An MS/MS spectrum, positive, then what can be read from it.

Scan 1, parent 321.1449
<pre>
	83.049 / 27 C5H7O+
	85.029 / 35 C4H5O2+
	85.065 / 23 C5H9O+
	87.044 / 21 C4H7O2+
	95.049 / 21 C6H7O+
	99.044 / 28 C5H7O2+
	109.065 / 19 C7H9O+
	111.045 / 22 C6H7O2+
	113.060 / 19 C6H9O2+
	123.081 / 18 C8H11O+
	139.039 / 20 C7H7O3+
	143.071 / 18 C7H11O3+
	169.050 / 24 C8H9O4+
	275.102 / 20
	275.138 / 31
	277.156 / 25 C15H21N2O3+ (loss of CO2)
	289.120 / 28
	303.098 / 41
	303.134 / 104 C16H19N2O4+ (loss of H2O)
	303.170 / 22
	304.125 / 20
	321.146 / 999 C16H21N2O5+ precursor
</pre>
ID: The ion is C16H21N2O5+. Confidence 0.97. Observed at 135 s.

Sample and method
Source given for the study: environmental samples
Acquired on: Q Exactive
Study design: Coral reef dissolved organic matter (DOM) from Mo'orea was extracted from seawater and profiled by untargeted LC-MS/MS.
Setting: coral reef, Mo'orea
Method: Q Exactive LC-MS/MS, PPL extract
Material: seawater DOM (PPL extract)
Dataset: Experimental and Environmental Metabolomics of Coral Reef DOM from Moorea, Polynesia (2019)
